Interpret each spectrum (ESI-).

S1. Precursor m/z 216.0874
74.0247;9521 <C2H4NO2- (C7H10O3 lost)>|97.0657;5132 <C6H9O- (C3H5NO4 lost)>|125.8731;1271|128.1078;1021 <C7H14NO- (C2O4 lost)>|137.0243;1261|137.0609;803|141.0554;858 <C7H9O3- (C2H5NO2 lost)>|154.0872;1037 <C8H12NO2- (CH2O3 lost)>|172.0977;640 <C8H14NO3- (CO2 lost)>|198.0767;1758 <C9H12NO4- (H2O lost)>|216.0874;10000 <C9H14NO5- (precursor)>
Interpretation: Level 3: related to the [M-H]- ion of Adipoylglycine, O=C(O)CCCCC(=O)NCC(=O)O, with +CH2 (+14.0157 Da). (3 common, 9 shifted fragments) Likely C9H15NO5, observed as [M-H]-. Suggests one more CH2 (methylated form or homolog). The formula is firmer than the structure. Observed at 3.0 min. Collision energy 30.

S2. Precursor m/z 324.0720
59.0138;1178 <C2H3O2->|71.0136;1032 <C3H3O2->|72.9931;1731 <C2HO3->|73.0296;776 <C3H5O2->|75.0088;732 <C2H3O3->|85.0295;637 <C4H5O2->|87.0087;863 <C3H3O3->|89.0244;1411 <C3H5O3->|101.0242;1094 <C4H5O3->|103.0034;1511 <C3H3O4->|113.0242;3455 <C5H5O3->|131.0350;1643 <C5H7O4- (C9H7NO4 lost)>|147.0329;589|148.0403;1433 <C8H6NO2- (C6H8O6 lost)>|160.0401;1782 <C9H6NO2- (C5H8O6 lost)>|175.0253;1071 <C6H7O6- (C8H7NO2 lost)>|193.0350;10000 <C6H9O7- (C8H5NO lost)>|324.0715;4958 <C14H14NO8- (precursor)>
Interpretation: Ion C14H14NO8-, likely [M-H]- of C14H15NO8; structure open. (p = 0.99). Observed at 3.0 min. Collision energy 30.

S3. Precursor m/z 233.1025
59.0137;673 <C2H3O2- (C8H14O4 lost)>|107.0499;397|129.0555;1356 <C6H9O3- (C4H8O3 lost)>|151.0397;10000 <C8H7O3- (C2H10O3 lost)>|152.0431;543|153.0205;460|153.0438;1654|153.0913;452 <C9H13O2- (CH4O4 lost)>|155.0711;2300 <C8H11O3- (C2H6O3 lost)>|171.1022;544 <C9H15O3- (CH2O3 lost)>|173.0816;1591 <C8H13O4- (C2H4O2 lost)>|189.0022;330|215.0920;469 <C10H15O5- (H2O lost)>|233.1026;2317 <C10H17O6- (precursor)>
Interpretation: Composition C10H17O6-; not identified further. (p = 0.99). Observed at 3.1 min. Collision energy 30.

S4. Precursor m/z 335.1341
59.0137;670 <C2H3O2->|71.0138;629 <C3H3O2->|72.9931;582 <C2HO3->|75.0086;1565 <C2H3O3->|85.0294;795 <C4H5O2->|87.0086;404 <C3H3O3->|89.0241;462 <C3H5O3->|101.0241;287 <C4H5O3->|103.0033;447 <C3H3O4->|113.0242;2274 <C5H5O3->|131.0350;558 <C5H7O4->|157.0142;300 <C6H5O5- (C8H18O4 lost)>|175.0244;295 <C6H7O6- (C8H16O3 lost)>|193.0350;1707 <C6H9O7- (C8H14O2 lost)>|203.0830;579|263.0771;349 <C10H15O8- (C4H8O lost)>|317.1235;1307 <C14H21O8- (H2O lost)>|335.1341;10000 <C14H23O9- (precursor)>
Interpretation: Ion C14H23O9-, likely [M-H]- of C14H24O9; structure open. (p = 0.99). Observed at 3.1 min. Collision energy 30.

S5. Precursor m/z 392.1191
54.0600;387|87.0087;10000 <C3H3O3->|98.0611;703 <C5H8NO->|170.0452;1826 <C7H8NO4->|381.8173;325
Interpretation: Ion C15H22NO11-, likely [M-H]- of C15H23NO11; structure open. Class: Organooxygen compounds. (p = 0.92). Observed at 3.1 min. Collision energy 30.
Chance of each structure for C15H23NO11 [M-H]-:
- 0.18 CC(=O)NC1C(O)CC(O)(C(=O)O)OC1C(O)C(COC(C)=O)OC(C)=O
- 0.12 CC(=O)NC1C(O)CC(O)(C(=O)O)OC1C(OC(C)=O)C(O)COC(C)=O
- 0.03 CC(=O)NC(C(O)CC(=O)C(=O)O)C(O)C(OC(C)=O)C(O)COC(C)=O
- 0.67 other

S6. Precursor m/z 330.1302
57.9757;559|109.0170;1913 <C5H3NO2-•>|115.0511;10000 <C4H7N2O2->|116.0717;450 <C5H10NO2->|152.0718;1622 <C8H10NO2- (C5H10N2O5 lost)>|170.0825;528 <C8H12NO3- (C5H8N2O4 lost)>|170.8350;398|179.0671;463 <C5H11N2O5- (C8H9NO2 lost)>|196.0612;9253 <C9H10NO4- (C4H10N2O3 lost)>|213.0513;612 <C8H9N2O5- (C5H11NO2 lost)>|219.8937;550|221.8894;514|223.1083;935 <C11H15N2O3- (C2H5NO4 lost)>|253.0832;1340 <C11H13N2O5- (C2H7NO2 lost)>|312.1166;744
Interpretation: Ion C13H20N3O7-, likely [M-H]- of C13H21N3O7; structure open. (p = 0.98). Observed at 3.0 min. Collision energy 30.
Chance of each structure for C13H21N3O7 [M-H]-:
- 0.09 CC(NC=O)C(=O)NC(CC(=O)O)C(=O)NC(C(=O)O)C(C)C (in silico)
- 0.03 CC(=O)NCC(=O)NC(CC(=O)O)C(=O)NC(C(=O)O)C(C)C (in silico)
- 0.88 other

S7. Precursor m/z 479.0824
113.0246;797 <C5H5O3->|163.0031;1471|175.0040;544|267.0302;357|285.0399;10000 <C15H9O6- (C6H10O7 lost)>|303.0503;985 <C15H11O7- (C6H8O6 lost)>|479.0788;559 <C21H19O13- (precursor)>
Interpretation: Ion C21H19O13-, likely [M-H]- of C21H20O13; structure open. (p = 0.98). Observed at 3.1 min. Collision energy 30.

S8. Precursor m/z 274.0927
59.0138;2983 <C2H3O2->|71.0138;1953 <C3H3O2->|75.0087;3838 <C2H3O3- (C9H13NO4 lost)>|80.0143;1038 <C4H2NO- (C7H14O6 lost)>|80.9655;798|85.0294;3962 <C4H5O2- (C7H11NO5 lost)>|87.0088;1667 <C3H3O3- (C8H13NO4 lost)>|95.0137;692 <C5H3O2- (C6H13NO5 lost)>|99.0086;1405 <C4H3O3- (C7H13NO4 lost)>|113.0242;10000 <C5H5O3- (C6H11NO4 lost)>|115.0036;748 <C4H3O4- (C7H13NO3 lost)>|117.0190;1344 <C4H5O4- (C7H11NO3 lost)>|124.0072;6069|129.0195;595 <C5H5O4- (C6H11NO3 lost)>|175.0250;1268 <C6H7O6- (C5H9NO lost)>|230.0498;605|256.0827;707 <C11H14NO6- (H2O lost)>|274.0927;9380 <C11H16NO7- (precursor)>
Interpretation: Ion C11H16NO7-, likely [M-H]- of C11H17NO7; structure open. (p = 0.98). Observed at 3.1 min. Collision energy 30.

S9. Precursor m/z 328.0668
57.9755;1180|59.0138;1658 <C2H3O2->|85.0292;3965 <C4H5O2->|87.0084;1072 <C3H3O3->|95.0138;1143 <C5H3O2->|99.0084;1926 <C4H3O3->|103.0043;1011 <C3H3O4->|108.0454;1089 <C6H6NO->|113.0242;10000 <C5H5O3->|117.0194;1270 <C4H5O4->|129.0195;865 <C5H5O4- (C8H9NO5 lost)>|152.0351;9751 <C7H6NO3- (C6H8O6 lost)>|175.0247;1257 <C6H7O6- (C7H7NO3 lost)>|219.8928;2299|266.7177;801|300.0737;1479|328.0630;1593 <C13H14NO9- (precursor)>
Interpretation: Ion C13H14NO9-, likely [M-H]- of C13H15NO9; structure open. (p = 0.96). Observed at 3.0 min. Collision energy 30.

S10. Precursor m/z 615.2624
128.0356;756 <C5H6NO3->|155.8132;668|313.1521;1082 <C13H21N4O5->|355.1641;842|367.1595;1034 <C15H27O10->|424.1825;6865|442.1908;1028|468.2075;1122 <C19H34NO12- (C6H5N5 lost)>|481.2053;2156 <C20H29N6O8- (C5H10O4 lost)>|523.2127;3499 <C19H33N5O12-•>|525.0511;663|541.2261;5200 <C22H33N6O10- (C3H6O2 lost)>|553.2263;3613 <C23H33N6O10- (C2H6O2 lost)>|567.2410;2065 <C24H35N6O10- (CH4O2 lost)>|571.2349;10000 <C23H35N6O11- (C2H4O lost)>|585.2493;2369|597.2469;1179|615.2627;6328 <C25H39N6O12- (precursor)>
Interpretation: Composition C25H39N6O12-; not identified further. (p = 0.98). Observed at 3.0 min. Collision energy 30.

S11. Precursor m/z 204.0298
74.0246;4082|75.0279;588|116.0503;3474 <C8H6N- (C2O4 lost)>|117.0539;2932|125.0242;441|142.0659;703|143.0695;1112|159.0925;938|160.0400;10000 <C9H6NO2- (CO2 lost)>|160.0958;1566|187.0589;327|204.0306;1918 <C10H6NO4- (precursor)>
Interpretation: Ion C10H6NO4-, likely [M-H]- of C10H7NO4; structure open. (p = 1.00). Observed at 3.1 min. Collision energy 30.
Chance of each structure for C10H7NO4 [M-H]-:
- 0.06 xanthurenic acid, O=C(O)c1cc(O)c2cccc(O)c2n1
- 0.05 1H-indole-2,7-dicarboxylic acid, O=C(O)c1cc2cccc(C(=O)O)c2[nH]1
- 0.89 other

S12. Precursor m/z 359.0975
138.0317;914|153.0553;2644 <C8H9O3->|182.0210;1250 <C8H6O5-•>|197.0453;10000 <C9H9O5- (C6H10O5 lost)>
Interpretation: Ion C15H19O10-, likely [M-H]- of C15H20O10; structure open. (p = 0.99). Observed at 3.0 min. Collision energy 30.
Chance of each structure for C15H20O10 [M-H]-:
- 0.19 Glucosyringic acid, COc1cc(C(=O)O)cc(OC)c1OC1OC(CO)C(O)C(O)C1O
- 0.81 other

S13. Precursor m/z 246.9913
79.9572;331|96.9599;441 <HO4S- (C8H6O3 lost)>|123.0449;10000 <C7H7O2- (CO5S lost)>|167.0346;5371 <C8H7O4- (SO3 lost)>|203.0016;2496 <C7H7O5S- (CO2 lost)>|246.9914;5537 <C8H7O7S- (precursor)>
Interpretation: Composition C8H7O7S-; not identified further. (p = 1.00). Observed at 3.1 min. Collision energy 30.

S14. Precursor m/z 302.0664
109.0292;1915 <C6H5O2- (C9H7NO4 lost)>|124.8760;617|136.0402;1390 <C7H6NO2- (C8H6O4 lost)>|137.0240;683 <C7H5O3- (C8H7NO3 lost)>|163.0035;2825|165.0191;10000 <C8H5O4- (C7H7NO2 lost)>|174.0194;6016|185.9307;936|240.0668;1249 <C14H10NO3- (CH2O3 lost)>|242.0454;558 <C13H8NO4- (C2H4O2 lost)>|260.1400;8501|265.9333;2737|266.0456;3064 <C15H8NO4- (2 H2O lost)>|267.0974;4133|284.0557;9243 <C15H10NO5- (H2O lost)>|285.1374;700
Interpretation: Ion C15H12NO6-, likely [M-H]- of C15H13NO6; structure open. (p = 0.93). Observed at 3.0 min. Collision energy 30.

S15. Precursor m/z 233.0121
51.0721;310|79.9574;518|80.9651;537 <HO3S- (C8H8O3 lost)>|99.9458;604|143.9350;462|144.9590;720 <C4HO4S- (C4H8O2 lost)>|153.0195;3135 <C7H5O4- (CH4O2S lost)>|153.0555;10000 <C8H9O3- (SO3 lost)>|233.0122;7993 <C8H9O6S- (precursor)>
Interpretation: Ion C8H9O6S-, likely [M-H]- of C8H10O6S; structure open. (p = 0.97). Observed at 3.0 min. Collision energy 30.
Chance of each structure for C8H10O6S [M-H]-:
- 0.08 Hydroxy Tyrosol 4-Sulfate, O=S(=O)(O)Oc1ccc(CCO)cc1O
- 0.06 Hydroxytyrosol 3'-sulfate, O=S(=O)(O)Oc1cc(CCO)ccc1O
- 0.86 other

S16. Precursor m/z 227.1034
80.9651;390|82.0297;508 <C4H4NO- (C6H11NO3 lost)>|96.9600;325|112.0399;420 <C5H6NO2- (C5H9NO2 lost)>|116.0717;384|127.0874;504 <C6H11N2O- (C4H4O3 lost)>|183.1135;10000 <C9H15N2O2- (CO2 lost)>|227.1033;9229 <C10H15N2O4- (precursor)>
Interpretation: Composition C10H15N2O4-; not identified further. May be an in-source fragment. (p = 1.00). Observed at 3.1 min. Collision energy 30.

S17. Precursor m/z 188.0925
59.0139;1003 <C2H3O2- (C6H11NO2 lost)>|72.0453;990 <C3H6NO- (C5H8O3 lost)>|74.0247;10000 <C2H4NO2- (C6H10O2 lost)>|100.9534;451|109.0294;511 <C6H5O2- (C2H9NO2 lost)>|116.0352;7090 <C4H6NO3- (C4H8O lost)>|127.0763;4216 <C7H11O2- (CH3NO2 lost)>|129.0556;5791 <C6H9O3- (C2H5NO lost)>|141.8679;1660|144.9435;313|171.0660;697 <C8H11O4- (NH3 lost)>|188.0924;1382 <C8H14NO4- (precursor)>
Interpretation: Ion C8H14NO4-, likely [M-H]- of C8H15NO4; structure open. (p = 0.93). Observed at 3.1 min. Collision energy 30.
Chance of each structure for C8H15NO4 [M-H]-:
- 0.23 3-hydroxyhexanoylglycine, CCCC(O)CC(=O)NCC(=O)O
- 0.77 other

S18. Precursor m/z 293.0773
58.0298;1207 <C2H4NO->|124.0071;709|129.1034;565|136.0403;521 <C7H6NO2- (C6H7NO4 lost)>|144.0455;1294 <C9H6NO- (C4H7NO5 lost)>|146.0246;1238|146.0608;2883 <C9H8NO- (C4H5NO5 lost)>|162.0558;8340 <C9H8NO2- (C4H5NO4 lost)>|172.0401;1487 <C10H6NO2- (C3H7NO4 lost)>|188.0356;875 <C10H6NO3- (C3H7NO3 lost)>|189.0670;937 <C10H9N2O2- (C3H4O4 lost)>|190.0507;8975 <C10H8NO3- (C3H5NO3 lost)>|206.0455;10000 <C10H8NO4- (C3H5NO2 lost)>|216.0303;910 <C11H6NO4- (C2H7NO2 lost)>|221.0929;1146 <C11H13N2O3- (C2O3 lost)>|231.0772;3372 <C12H11N2O3- (CH2O3 lost)>|234.0400;1273 <C11H8NO5- (C2H5NO lost)>|247.0724;928 <C12H11N2O4- (CH2O2 lost)>
Interpretation: Composition C13H13N2O6-; not identified further. (p = 0.98). Observed at 3.1 min. Collision energy 30.

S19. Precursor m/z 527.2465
127.0519;439 <C5H7N2O2->|129.0666;333|171.0767;1514 <C7H11N2O3->|181.0619;481 <C8H9N2O3->|257.1256;911 <C10H17N4O4->|329.1499;374|483.2202;10000 <C20H31N6O8- (C2H4O lost)>|484.2278;390|527.2495;1247 <C22H35N6O9- (precursor)>
Interpretation: Ion C22H35N6O9-, likely [M-H]- of C22H36N6O9; structure open. (p = 0.98). Observed at 3.0 min. Collision energy 30.

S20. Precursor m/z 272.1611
116.0715;9155 <C5H10NO2- (C7H12N2O2 lost)>|129.1032;438 <C6H13N2O- (C6H9NO3 lost)>|155.0826;2021 <C7H11N2O2- (C5H11NO2 lost)>|171.1502;1862 <C9H19N2O- (C3H3NO3 lost)>|215.1411;325|228.1714;4316 <C11H22N3O2- (CO2 lost)>|272.1611;10000 <C12H22N3O4- (precursor)>
Interpretation: Composition C12H22N3O4-; not identified further. (p = 1.00). Observed at 3.0 min. Collision energy 30.

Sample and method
Source: Mus musculus
Acquired on: Thermo Orbitrap Exploris 120
Extract: 80% methanol-water
Time: 8 weeks
Treatment: saline control (gavage)
Dose: 0 mg/kg
Material: ileal contents
Strain: C57BL/6J
Project: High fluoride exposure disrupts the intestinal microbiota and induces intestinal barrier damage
